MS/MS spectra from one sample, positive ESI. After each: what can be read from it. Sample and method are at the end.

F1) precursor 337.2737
++++ 50-100%: 337.2740 [C21H37O3+ precursor]. ++ 5-20%: 55.0548 [C4H7+]	67.0546 [C5H7+]	69.0701 [C5H9+]	81.0700 [C6H9+]	93.0701 [C7H9+]	95.0858 [C7H11+]	109.1012 [C8H13+]	263.2376 [C18H31O+ (loss of C3H6O2)]	320.3033. + 0-5%: 57.0339 [C3H5O+]	57.0703 [C4H9+]	66.9464	79.0543 [C6H7+]	83.0859 [C6H11+]	89.8898	91.0542 [C7H7+]	105.0702 [C8H9+]	107.0857 [C8H11+]	133.1005 [C10H13+]	159.0810 [C11H11O+]	245.2276 [C18H29+ (loss of C3H8O3)].
Annotation: The ion is C21H37O3+. Estimated probability 1.00. Eluted at 1160 s.

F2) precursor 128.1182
++++ 50-100%: 70.0653 [C4H8N+ (loss of C2H6N2)]	111.0918 [C6H11N2+ (loss of NH3)]. +++ 20-50%: 85.0762 [C4H9N2+ (loss of C2H5N)]	128.1183 [C6H14N3+ precursor]. ++ 5-20%: 58.0655 [C3H8N+ (loss of C3H6N2)]	59.0607 [C2H7N2+ (loss of C4H7N)]	85.0398	86.0602	100.0871 [C4H10N3+ (loss of C2H4)]. + 0-5%: 77.0419	83.0604	86.0713	86.0965	87.0556	87.0919 [C4H11N2+ (loss of C2H3N)].
Annotation: Likely formula C6H13N3 ([M+H]+, ion C6H14N3+). Estimated probability 0.90. Eluted at 1199 s.
Chance of each structure for C6H13N3 [M+H]+: 2-(2-methyl-4,5-dihydroimidazol-1-yl)ethanamine, CC1=NCCN1CCN 0.23; (2-methyl-1,4,5,6-tetrahydropyrimidin-6-yl)methanamine, CC1=NCCC(CN)N1 0.06; 2,6-dimethyl-1,4,5,6-tetrahydropyrimidin-4-amine, CC1=NC(N)CC(C)N1 0.04; none of these 0.67

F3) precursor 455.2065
++++ 50-100%: 423.1806 [C25H27O6+ (loss of CH4O)]	455.2078 [C26H31O7+ precursor]. +++ 20-50%: 177.0914 [C11H13O2+]. ++ 5-20%: 174.0682 [C11H10O2+•]	189.0912 [C12H13O2+]	191.1070 [C12H15O2+]	207.1021 [C12H15O3+]	219.1016 [C13H15O3+]. + 0-5%: 81.9387	405.1749.
Annotation: Best ion formula, uncertain: C26H31O7+. Estimated probability 0.78. Eluted at 1172 s.

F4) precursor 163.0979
++++ 50-100%: 54.0343 [C3H4N+]	81.0448 [C4H5N2+ (loss of C4H6N2)]	82.0527	122.0716 [C6H8N3+ (loss of C2H3N)]	163.0981 [C8H11N4+ precursor]. +++ 20-50%: 123.0792 [C6H9N3+•]. ++ 5-20%: 68.0497 [C4H6N+ (loss of C4H5N3)]	95.0604 [C5H7N2+ (loss of C3H4N2)]	120.0557 [C6H6N3+ (loss of C2H5N)]	136.0869 [C7H10N3+ (loss of HCN)]	140.0816	146.0717 [C8H8N3+ (loss of NH3)]. + 0-5%: 52.9901	70.0651 [C4H8N+ (loss of C4H3N3)]	77.8852	83.0607 [C4H7N2+ (loss of C4H4N2)]	97.0760 [C5H9N2+ (loss of C3H2N2)]	107.0598 [C6H7N2+ (loss of C2H4N2)]	107.0860.
Annotation: The ion is C8H11N4+. Estimated probability 1.00. Eluted at 1179 s.

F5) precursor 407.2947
++++ 50-100%: 407.2940 [C28H39O2+ precursor]. +++ 20-50%: 349.2529 [C25H33O+ (loss of C3H6O)]. ++ 5-20%: 59.0496 [C3H7O+]	135.1171 [C10H15+]. + 0-5%: 69.0449	93.0699 [C7H9+]	119.0857 [C9H11+]	145.1022 [C11H13+]	167.8776	173.0967 [C12H13O+]	251.1429 [C18H19O+]	319.2035	370.2036	389.2840 [C28H37O+ (loss of H2O)].
Annotation: Best ion formula, uncertain: C28H39O2+. Estimated probability 0.79. Eluted at 1169 s.

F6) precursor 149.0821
++++ 50-100%: 67.0294 [C3H3N2+ (loss of C4H6N2)]	108.0684 [C6H8N2+•]. +++ 20-50%: 122.0713 [C6H8N3+ (loss of HCN)]	149.0823 [C7H9N4+ precursor]. ++ 5-20%: 68.0499 [C4H6N+ (loss of C3H3N3)]	81.0450 [C4H5N2+ (loss of C3H4N2)]	93.0701	107.0604 [C6H7N2+ (loss of CH2N2)]	108.0555 [C5H6N3+ (loss of C2H3N)]. + 0-5%: 67.0543	79.0544	81.0700	90.9829	91.0542	95.0606	107.0854	121.0286	121.1013	140.0819	142.8603.
Annotation: The ion is C7H9N4+. Estimated probability 1.00. Eluted at 1220 s.

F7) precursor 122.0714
++++ 50-100%: 122.0714 [C6H8N3+ precursor]. +++ 20-50%: 81.0449 [C4H5N2+ (loss of C2H3N)]. ++ 5-20%: 54.0343 [C3H4N+ (loss of C3H4N2)]	68.0497 [C4H6N+ (loss of C2H2N2)]	82.0528	95.0606 [C5H7N2+ (loss of HCN)]. + 0-5%: 94.0649	105.0447 [C6H5N2+ (loss of NH3)]	107.0477	107.0728.
Annotation: The ion is C6H8N3+. Estimated probability 1.00. May be an in-source fragment of F4. Eluted at 1177 s.

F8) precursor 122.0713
++++ 50-100%: 122.0715 [C6H8N3+ precursor]. +++ 20-50%: 81.0449 [C4H5N2+ (loss of C2H3N)]. ++ 5-20%: 54.0343 [C3H4N+ (loss of C3H4N2)]	68.0497 [C4H6N+ (loss of C2H2N2)]	82.0527	95.0606 [C5H7N2+ (loss of HCN)]. + 0-5%: 52.0185	56.0498	79.0297	105.0448 [C6H5N2+ (loss of NH3)]	107.0481	107.0732.
Annotation: The ion is C6H8N3+. Estimated probability 1.00. Eluted at 1234 s.

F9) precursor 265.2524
++++ 50-100%: 265.2527 [C18H33O+ precursor]. +++ 20-50%: 55.0547 [C4H7+]	69.0701 [C5H9+]	247.2422 [C18H31+ (loss of H2O)]. ++ 5-20%: 57.0703 [C4H9+]	67.0545 [C5H7+]	81.0701 [C6H9+]	83.0858 [C6H11+]	93.0701 [C7H9+]	95.0857 [C7H11+]	97.1015 [C7H13+]	109.1011 [C8H13+]	111.1171 [C8H15+]	121.1014 [C9H13+]	135.1171 [C10H15+]	149.1328 [C11H17+]. + 0-5%: 71.0858 [C5H11+]	79.0541 [C6H7+]	97.0649 [C6H9O+]	111.0806 [C7H11O+]	126.0995.
Annotation: Lipid FA 18:1 (C18H34O2, [M+H-H2O]+), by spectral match. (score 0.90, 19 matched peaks). Eluted at 1201 s.

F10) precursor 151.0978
++++ 50-100%: 111.0793	151.0974 [C7H11N4+ precursor]. +++ 20-50%: 68.0497 [C4H6N+ (loss of C3H5N3)]	69.0575	82.0528	87.0044	110.0717 [C5H8N3+ (loss of C2H3N)]. ++ 5-20%: 67.0291 [C3H3N2+ (loss of C4H8N2)]	69.0448 [C3H5N2+ (loss of C4H6N2)]	83.0603 [C4H7N2+ (loss of C3H4N2)]	84.0555 [C3H6N3+ (loss of C4H5N)]	86.0240	109.0758 [C6H9N2+ (loss of CH2N2)]	110.0790	113.9636	123.0789 [C6H9N3+•]	124.0870 [C6H10N3+ (loss of HCN)]. + 0-5%: 56.0497	58.0653	77.9989	81.0449	82.0651 [C5H8N+ (loss of C2H3N3)]	95.0854	96.0552 [C4H6N3+ (loss of C3H5N)]	134.0713 [C7H8N3+ (loss of NH3)].
Annotation: The ion is C7H11N4+. Estimated probability 0.99. Eluted at 1186 s.

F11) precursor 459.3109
++++ 50-100%: 315.2317 [C21H31O2+]. +++ 20-50%: 69.0701 [C5H9+]	333.2429 [C21H33O3+]. ++ 5-20%: 81.0701 [C6H9+]	93.0700 [C7H9+]	107.0855 [C8H11+]. + 0-5%: 55.0548 [C4H7+]	57.0703	79.0544 [C6H7+]	95.0859 [C7H11+]	149.1335 [C11H17+]	172.9194	191.1066 [C12H15O2+].
Annotation: The ion is C28H43O5+. Likely class: Prenol lipids. Estimated probability 0.99. Eluted at 1198 s.

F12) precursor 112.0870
++++ 50-100%: 112.0873 [C5H10N3+ precursor]. +++ 20-50%: 70.0653 [C4H8N+ (loss of CH2N2)]. ++ 5-20%: 71.0606 [C3H7N2+ (loss of C2H3N)]	85.0761 [C4H9N2+ (loss of HCN)]	89.0020	95.0604 [C5H7N2+ (loss of NH3)]. + 0-5%: 56.0499 [C3H6N+ (loss of C2H4N2)]	83.0857	84.0556 [C3H6N3+ (loss of C2H4)].
Annotation: The ion is C5H10N3+. Estimated probability 1.00. Eluted at 1167 s.

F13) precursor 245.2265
++++ 50-100%: 245.2267 [C18H29+ precursor]. ++ 5-20%: 79.0544 [C6H7+]	81.0702 [C6H9+]	91.0543 [C7H7+]	93.0698 [C7H9+]	95.0858 [C7H11+]	121.1013 [C9H13+]	133.1009 [C10H13+]	161.1326 [C12H17+ (loss of C6H12)]. + 0-5%: 61.9010	67.0545 [C5H7+]	69.0701 [C5H9+]	88.9849	98.0488	98.0965	107.0858 [C8H11+]	109.1014 [C8H13+]	119.0856 [C9H11+]	135.1171 [C10H15+]	147.1169 [C11H15+ (loss of C7H14)]	175.1473	227.1872.
Annotation: The ion is C18H29+. Estimated probability 1.00. Eluted at 1161 s.

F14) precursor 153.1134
++++ 50-100%: 89.0021	112.0871 [C5H10N3+ (loss of C2H3N)]	153.1138 [C7H13N4+ precursor]. +++ 20-50%: 70.0653 [C4H8N+ (loss of C3H5N3)]	95.0604 [C5H7N2+ (loss of C2H6N2)]	98.0073	110.0714 [C5H8N3+ (loss of C2H5N)]	111.0917 [C6H11N2+ (loss of CH2N2)]. ++ 5-20%: 56.0029	68.0494 [C4H6N+ (loss of C3H7N3)]	69.0450 [C3H5N2+ (loss of C4H8N2)]	70.9915	79.9968	85.0759 [C4H9N2+ (loss of C3H4N2)]	109.0759 [C6H9N2+ (loss of CH4N2)]	116.0548	117.9594	126.1023 [C6H12N3+ (loss of HCN)]	136.0871 [C7H10N3+ (loss of NH3)].
Annotation: The ion is C7H13N4+. Estimated probability 0.97. Eluted at 1213 s.

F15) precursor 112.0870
++++ 50-100%: 112.0872 [C5H10N3+ precursor]. ++ 5-20%: 70.0654 [C4H8N+ (loss of CH2N2)]	71.0606 [C3H7N2+ (loss of C2H3N)]	85.0764 [C4H9N2+ (loss of HCN)]	95.0607 [C5H7N2+ (loss of NH3)]. + 0-5%: 53.9984	83.0852	89.0018	98.0075.
Annotation: The ion is C5H10N3+. Estimated probability 1.00. Eluted at 1194 s.

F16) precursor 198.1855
++++ 50-100%: 83.0858 [C6H11+]	91.0545 [C7H7+]	198.1855 [C12H24NO+ precursor]. +++ 20-50%: 55.0547 [C4H7+]	57.0704 [C4H9+]	69.0701 [C5H9+]	81.0701 [C6H9+]	97.1013 [C7H13+]	163.1484 [C12H19+ (loss of H2O + NH3)]	181.1593 [C12H21O+ (loss of NH3)]. ++ 5-20%: 71.0857 [C5H11+]	86.0602 [C4H8NO+]	93.0700 [C7H9+]	95.0858 [C7H11+]	97.0649 [C6H9O+]	100.0759 [C5H10NO+ (loss of C7H14)]	107.0856 [C8H11+ (loss of C4H13NO)]	111.0807 [C7H11O+ (loss of C5H13N)]	114.0914 [C6H12NO+ (loss of C6H12)]	121.1014 [C9H13+ (loss of C3H11NO)]. + 0-5%: 55.0185	56.0303	67.0544 [C5H7+]	72.0810	85.0648	99.0808	109.1017	128.1072 [C7H14NO+ (loss of C5H10)]	139.1479.
Annotation: The ion is C12H24NO+. Likely class: Fatty Acyls. Estimated probability 1.00. Eluted at 1228 s.
Chance of each structure for C12H25NO2 [M+H-H2O]+: 3-hydroxydodecanamide, CCCCCCCCCC(O)CC(N)=O 0.07; CCCCCCC(O)CCCCC(N)=O (in silico) 0.03; none of these 0.90

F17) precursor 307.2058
++++ 50-100%: 307.2059 [C22H27O+ precursor]. ++ 5-20%: 91.0545 [C7H7+]	105.0701 [C8H9+]	119.0856 [C9H11+]	129.0698 [C10H9+]	131.0854 [C10H11+]	143.0859 [C11H11+]	159.1168 [C12H15+]	219.1173 [C17H15+ (loss of C5H12O)]	263.1800 [C20H23+ (loss of C2H4O)]. + 0-5%: 55.0185 [C3H3O+]	59.0855 [C4H11+]	79.0546 [C6H7+]	117.0693 [C9H9+]	128.0618 [C10H8+•]	130.0781 [C10H10+•]	133.1015 [C10H13+]	144.0938 [C11H12+•]	157.1010 [C12H13+]	159.0809 [C11H11O+]	161.0968 [C11H13O+]	161.1326 [C12H17+]	181.0346	191.0851 [C15H11+]	204.0936 [C16H12+•]	205.1007 [C16H13+]	220.1245 [C17H16+•]	249.1629.
Annotation: The ion is C22H27O+. Estimated probability 0.96. Eluted at 1164 s.

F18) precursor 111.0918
++++ 50-100%: 111.0919 [C6H11N2+ precursor]. +++ 20-50%: 70.0653 [C4H8N+ (loss of C2H3N)]. ++ 5-20%: 68.0497 [C4H6N+ (loss of C2H5N)]	88.0044	97.0097. + 0-5%: 56.0498 [C3H6N+ (loss of C3H5N)]	57.9353	65.0074	67.0545	69.0449	69.0701	69.9934	71.0733	78.9944	78.9988	83.0605	84.0806	94.0653 [C6H8N+ (loss of NH3)]	96.0565.
Annotation: The ion is C6H11N2+. Estimated probability 1.00. Eluted at 1172 s.

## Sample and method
Sample origin: Eurotium cristatum
Data set: Chinese Hunan Fuzhuan brick tea project datasets
